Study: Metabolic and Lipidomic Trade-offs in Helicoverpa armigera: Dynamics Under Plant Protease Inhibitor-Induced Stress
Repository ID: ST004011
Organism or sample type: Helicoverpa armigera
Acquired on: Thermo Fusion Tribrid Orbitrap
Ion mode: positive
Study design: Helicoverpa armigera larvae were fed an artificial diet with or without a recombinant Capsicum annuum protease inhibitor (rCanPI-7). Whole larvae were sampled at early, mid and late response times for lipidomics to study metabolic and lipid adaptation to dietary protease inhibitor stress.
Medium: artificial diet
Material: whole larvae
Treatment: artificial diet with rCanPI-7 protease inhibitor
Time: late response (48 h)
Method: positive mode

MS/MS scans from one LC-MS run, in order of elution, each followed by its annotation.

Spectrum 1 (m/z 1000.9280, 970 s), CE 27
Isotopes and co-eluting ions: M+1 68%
703.655 999 C46H87O4+
601.515 933 C39H69O4+
701.640 796 C46H85O4+
95.085 158 C7H11+
81.069 129 C6H9+
109.101 96 C8H13+
265.251 86 C18H33O+
123.116 79 C9H15+
263.235 75 C18H31O+
97.101 65 C7H13+
121.100 58 C9H13+
135.116 53 C10H15+
629.547 51 C41H73O4+
83.085 50 C6H11+
Lipid: TG 61:3 (C64H118O6, [M+NH4]+).

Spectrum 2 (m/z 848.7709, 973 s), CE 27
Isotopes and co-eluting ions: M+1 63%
575.500 999 C37H67O4+
551.499 441 C35H67O4+
549.484 290 C35H65O4+
577.516 132 C37H69O4+
95.085 94 C7H11+
109.100 73 C8H13+
603.530 66 C39H71O4+
263.235 57 C18H31O+
81.069 55 C6H9+
123.116 49 C9H15+
239.235 48 C16H31O+
83.085 43 C6H11+
97.100 32
137.131 28
[M+NH4]+ of TG 50:2, C53H98O6 (rule-based lipid annotation).

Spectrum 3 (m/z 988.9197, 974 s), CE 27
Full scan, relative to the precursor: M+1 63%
689.639 999 C45H85O4+
603.530 579 C39H71O4+
691.650 107
265.251 100 C18H33O+
95.085 86 C7H11+
602.519 60
109.101 56 C8H13+
81.069 55 C6H9+
97.101 52 C7H13+
575.500 46 C37H67O4+
690.644 46
631.562 43 C41H75O4+
135.116 41 C10H15+
661.608 39
Likely formula C63H118O6 ([M+NH4]+, ion C63H122NO6+). (p = 0.98)

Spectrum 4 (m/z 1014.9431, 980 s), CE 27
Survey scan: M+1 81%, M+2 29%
715.655 999 C47H87O4+
717.671 935 C47H89O4+
659.593 780 C43H79O4+
601.515 776 C39H69O4+
95.085 177 C7H11+
629.546 161 C41H73O4+
687.625 143 C45H83O4+
109.101 133 C8H13+
265.251 130 C18H33O+
97.101 112 C7H13+
81.069 99 C6H9+
321.313 82 C22H41O+
83.085 79 C6H11+
123.116 78 C9H15+
Lipid: TG 62:3 (C65H120O6, [M+NH4]+). Sum composition; the individual chains are not resolved.

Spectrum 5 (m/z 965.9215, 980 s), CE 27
579.522 999
665.631 922
691.646 825
692.649 807 C44H86NO4+
666.634 706 C42H84NO4+
578.519 629
580.525 542 C36H70NO4+
664.626 538
597.479 333
663.620 329
690.643 318
683.590 309 C40H79N2O6+
709.607 288
685.605 206 C40H81N2O6+
Composition C60H121N2O6+; not identified further. This ion alone may not settle the call. (p = 0.97)

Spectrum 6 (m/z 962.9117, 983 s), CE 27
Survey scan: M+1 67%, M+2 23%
577.515 999 C37H69O4+
663.624 861 C43H83O4+
689.640 859 C45H85O4+
605.546 159 C39H73O4+
661.609 147 C43H81O4+
95.085 127 C7H11+
265.251 97 C18H33O+
109.101 88 C8H13+
97.101 78 C7H13+
81.070 72 C6H9+
83.085 58 C6H11+
123.116 57 C9H15+
239.235 52 C16H31O+
111.116 38
Lipid: TG 58:1 (C61H116O6, [M+NH4]+).

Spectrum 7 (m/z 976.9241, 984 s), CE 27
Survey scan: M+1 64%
677.639 999 C44H85O4+
577.515 512 C37H69O4+
703.655 441 C46H87O4+
605.546 349 C39H73O4+
675.624 322 C44H83O4+
591.531 270 C38H71O4+
689.640 223 C45H85O4+
95.085 201 C7H11+
109.101 119 C8H13+
97.101 107 C7H13+
661.608 103 C43H81O4+
619.562 103 C40H75O4+
676.629 99
83.085 91 C6H11+
Level 3: TG 59:1 | C62H118O6 | [M+NH4]+.

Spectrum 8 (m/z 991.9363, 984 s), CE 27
691.647 999
692.650 997 C44H86NO4+
605.538 669 C38H71NO4+•
690.640 590 C44H84NO4+
623.498 569
711.622 439 C42H83N2O6+
606.540 422 C38H72NO4+
604.534 407
709.605 342 C42H81N2O6+
689.639 282
601.515 277 C34H69N2O6+
693.663 273
148.846 233
95.085 208 C7H11+
Composition C62H123N2O6+; not identified further. This ion alone may not settle the call. (p = 0.97)

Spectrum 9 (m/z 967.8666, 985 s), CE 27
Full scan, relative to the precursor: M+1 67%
967.859 999 C61H116NaO6+ (precursor)
599.497 91 C37H68NaO4+
711.621 86 C45H84NaO4+
685.606 60
577.515 49
689.640 37
663.623 37
683.592 13 C43H80NaO4+
627.527 10 C39H72NaO4+
95.085 9 C7H11+
605.548 7
109.100 6 C8H13+
265.251 6 C18H33O+
661.608 6
Tentative composition C61H116NaO6+.

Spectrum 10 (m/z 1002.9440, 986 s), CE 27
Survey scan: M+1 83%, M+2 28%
703.655 999 C46H87O4+
603.531 583 C39H71O4+
705.670 419 C46H89O4+
575.499 306 C37H67O4+
729.671 275 C48H89O4+
95.085 122 C7H11+
109.101 117 C8H13+
81.070 97 C6H9+
617.547 87 C40H73O4+
675.622 86 C44H83O4+
265.251 78 C18H33O+
97.100 74 C7H13+
631.562 72 C41H75O4+
123.116 56 C9H15+
Lipid: TG 61:2 (C64H120O6, [M+NH4]+).

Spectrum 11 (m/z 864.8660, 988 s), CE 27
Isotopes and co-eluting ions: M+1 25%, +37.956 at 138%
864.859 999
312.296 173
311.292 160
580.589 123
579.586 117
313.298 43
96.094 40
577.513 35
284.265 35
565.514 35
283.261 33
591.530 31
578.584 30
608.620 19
Unknown.

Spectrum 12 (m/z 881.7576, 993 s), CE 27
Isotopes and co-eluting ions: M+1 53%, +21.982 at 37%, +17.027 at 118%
881.749 999 C55H102NaO6+ (precursor)
599.496 142
577.514 106
625.511 89 C39H70NaO4+
603.530 61
97.971 27
579.524 17
618.636 14
109.100 13 C8H13+
406.470 12
225.895 12
625.172 12
630.883 11
305.294 11
Likely formula C55H102O6 ([M+Na]+, ion C55H102NaO6+). Likely class: Glycerolipids. (p = 0.94)

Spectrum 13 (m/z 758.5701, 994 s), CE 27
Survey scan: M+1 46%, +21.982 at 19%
184.072 999 C5H15NO4P+
86.096 27
[M+H]+ of PC 34:2, C42H80NO8P (rule-based lipid annotation).

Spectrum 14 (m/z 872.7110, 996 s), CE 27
184.072 999 C5H15NO4P+
575.499 301 C37H67O4+
599.499 142
86.096 37
81.070 30
872.706 26 C50H99NO8P+ (precursor)
263.234 25
95.085 25
124.999 22
109.101 22
Likely formula C50H98NO8P ([M+H]+, ion C50H99NO8P+). (p = 0.95)

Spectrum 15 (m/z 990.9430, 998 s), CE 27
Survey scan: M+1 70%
691.655 999 C45H87O4+
605.546 750 C39H73O4+
689.640 717 C45H85O4+
577.515 420 C37H69O4+
717.671 355 C47H89O4+
95.085 152 C7H11+
661.608 120 C43H81O4+
97.101 118 C7H13+
633.576 117 C41H77O4+
265.251 116 C18H33O+
690.643 93
109.101 87 C8H13+
81.069 86 C6H9+
83.085 76 C6H11+
Level 3: TG 60:1 | C63H120O6 | [M+NH4]+.

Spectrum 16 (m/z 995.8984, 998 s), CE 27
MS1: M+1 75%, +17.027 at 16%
995.890 999 C63H120NaO6+ (precursor)
711.624 63 C45H84NaO4+
713.637 57
627.527 53 C39H72NaO4+
605.548 39
691.655 39
599.497 38 C37H68NaO4+
689.642 35
739.654 32 C47H88NaO4+
406.426 22
406.395 20
698.120 20
97.100 17 C7H13+
707.129 17
Tentative composition C63H120NaO6+.

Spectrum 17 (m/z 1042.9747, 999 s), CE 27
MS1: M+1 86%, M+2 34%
601.515 999 C39H69O4+
745.702 981 C49H93O4+
743.686 949 C49H91O4+
687.624 180 C45H83O4+
95.085 175 C7H11+
81.069 129 C6H9+
657.576 126 C43H77O4+
226.950 121
263.235 109 C18H31O+
135.116 107 C10H15+
123.116 107 C9H15+
109.100 103 C8H13+
659.592 101 C43H79O4+
265.251 98 C18H33O+
Likely formula C67H124O6 ([M+NH4]+, ion C67H128NO6+). (p = 0.97)

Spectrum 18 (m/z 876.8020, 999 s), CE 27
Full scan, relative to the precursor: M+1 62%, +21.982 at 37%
577.515 999 C37H69O4+
603.530 581 C39H71O4+
265.250 91 C18H33O+
95.085 75 C7H11+
579.526 60
109.101 59 C8H13+
575.499 54 C37H67O4+
81.069 47 C6H9+
121.100 39
97.101 38
578.521 34
576.502 33
135.116 33
602.518 32
Lipid: TG 52:2 (C55H102O6, [M+NH4]+).

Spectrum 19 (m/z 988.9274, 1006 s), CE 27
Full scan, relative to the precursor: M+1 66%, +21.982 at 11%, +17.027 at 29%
689.639 999 C45H85O4+
603.531 752 C39H71O4+
691.654 311 C45H87O4+
687.625 167 C45H83O4+
95.085 116 C7H11+
575.499 111 C37H67O4+
97.100 93 C7H13+
715.657 92 C47H87O4+
265.250 87 C18H33O+
631.561 71 C41H75O4+
123.116 54 C9H15+
83.085 53 C6H11+
81.069 53 C6H9+
659.597 50 C43H79O4+
Level 3: TG 60:2 | C63H118O6 | [M+NH4]+.

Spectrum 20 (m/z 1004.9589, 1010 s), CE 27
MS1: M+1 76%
705.671 999 C46H89O4+
577.515 887 C37H69O4+
731.686 810 C48H91O4+
605.546 220 C39H73O4+
703.655 192 C46H87O4+
95.085 153 C7H11+
619.564 139 C40H75O4+
265.251 136 C18H33O+
633.581 121 C41H77O4+
97.101 94 C7H13+
689.638 86 C45H85O4+
109.100 71 C8H13+
410.311 70
81.069 62 C6H9+
Lipid: TG 61:1 (C64H122O6, [M+NH4]+).

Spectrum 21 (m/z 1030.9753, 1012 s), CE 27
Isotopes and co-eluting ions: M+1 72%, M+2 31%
731.684 999 C48H91O4+
733.701 842 C48H93O4+
575.499 747 C37H67O4+
603.528 569 C39H71O4+
757.703 527 C50H93O4+
95.085 282 C7H11+
759.715 271 C50H95O4+
729.672 174 C48H89O4+
785.734 156 C52H97O4+
280.991 154
409.238 154
81.069 151 C6H9+
899.976 136
610.235 135
Tentative composition C66H128NO6+.

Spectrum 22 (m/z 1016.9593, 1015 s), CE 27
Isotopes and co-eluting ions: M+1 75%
719.683 999 C47H91O4+
575.499 750 C37H67O4+
717.672 743 C47H89O4+
743.687 723 C49H91O4+
603.531 525 C39H71O4+
631.562 355 C41H75O4+
95.085 327 C7H11+
407.871 197
308.928 142
199.212 140
459.878 137
669.936 131
137.131 130 C10H17+
530.116 128
Lipid: TG 62:2 (C65H122O6, [M+NH4]+).

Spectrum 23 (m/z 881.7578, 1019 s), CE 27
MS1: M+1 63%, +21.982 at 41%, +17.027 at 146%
881.749 999 C55H102NaO6+ (precursor)
599.497 137
625.513 116 C39H70NaO4+
577.514 83
603.530 56
97.971 35
97.975 25
406.312 19
406.211 18
299.281 18
226.950 18
461.965 17
388.800 17
240.293 15
Likely formula C55H102O6 ([M+Na]+, ion C55H102NaO6+). Likely class: Glycerolipids. (p = 0.93)

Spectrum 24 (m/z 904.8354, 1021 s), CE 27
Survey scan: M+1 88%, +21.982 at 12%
605.544 999 C39H73O4+
603.530 625 C39H71O4+
604.535 226
624.501 127
265.251 123 C18H33O+
95.085 101 C7H11+
602.519 95
622.484 80
81.069 79 C6H9+
607.557 77
631.560 65 C41H75O4+
606.549 62
575.502 56 C37H67O4+
97.101 54 C7H13+
[M+NH4]+ of TG 54:2, C57H106O6 (rule-based lipid annotation). Only the total of carbons and double bonds is known.

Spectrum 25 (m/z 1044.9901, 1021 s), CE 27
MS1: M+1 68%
745.701 999 C49H93O4+
603.530 619 C39H71O4+
747.717 386 C49H95O4+
771.716 326 C51H95O4+
575.496 299
773.732 182 C51H97O4+
659.594 146 C43H79O4+
95.085 141 C7H11+
743.689 118 C49H91O4+
265.251 115 C18H33O+
81.069 107 C6H9+
549.483 106
406.288 96
263.234 96 C18H31O+
Tentative composition C67H130NO6+.

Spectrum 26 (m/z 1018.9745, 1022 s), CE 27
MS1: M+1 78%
719.687 999 C47H91O4+
745.702 919 C49H93O4+
577.515 914 C37H69O4+
689.640 187 C45H85O4+
605.544 146 C39H73O4+
661.612 142 C43H81O4+
717.672 141 C47H89O4+
633.576 137 C41H77O4+
109.100 129 C8H13+
265.251 129 C18H33O+
95.085 107 C7H11+
81.069 104 C6H9+
123.116 70 C9H15+
135.116 63 C10H15+
triacylglycerol; TG 62:1; C65H124O6; [M+NH4]+. Only the total of carbons and double bonds is known.

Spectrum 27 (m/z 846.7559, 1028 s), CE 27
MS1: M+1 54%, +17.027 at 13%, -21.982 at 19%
184.072 999
549.483 281 C35H65O4+
601.515 193 C39H69O4+
547.469 168 C35H63O4+
575.500 88 C37H67O4+
573.482 80 C37H65O4+
95.085 67 C7H11+
109.100 63 C8H13+
97.100 60 C7H13+
217.136 57
81.069 54 C6H9+
527.769 52
226.950 52
832.402 52
[M+NH4]+ of TG 50:3, C53H96O6 (rule-based lipid annotation).

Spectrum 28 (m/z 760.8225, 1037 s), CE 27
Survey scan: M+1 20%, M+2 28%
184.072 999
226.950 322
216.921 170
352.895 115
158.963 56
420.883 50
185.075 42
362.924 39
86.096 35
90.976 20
Unassigned.

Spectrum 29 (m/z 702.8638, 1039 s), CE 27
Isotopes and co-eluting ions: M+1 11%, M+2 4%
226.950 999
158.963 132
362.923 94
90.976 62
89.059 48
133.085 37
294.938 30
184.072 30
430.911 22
Not annotated.

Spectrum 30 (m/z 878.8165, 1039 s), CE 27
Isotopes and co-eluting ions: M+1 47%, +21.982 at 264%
579.526 999
605.543 841
577.515 773 C37H69O4+
578.519 567
604.534 234
95.085 112 C7H11+
109.100 102 C8H13+
598.484 91
622.484 82
97.101 78 C7H13+
123.116 78 C9H15+
216.921 77
576.502 70
226.949 69
triacylglycerol; TG 52:1; C55H104O6; [M+NH4]+.

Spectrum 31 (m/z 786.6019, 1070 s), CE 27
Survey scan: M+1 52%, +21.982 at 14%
184.072 999 C5H15NO4P+
242.924 23
86.096 21
Fragments are those of a phosphatidylcholine. Mass fits PC 36:2, C44H84NO8P, as [M+H]+.
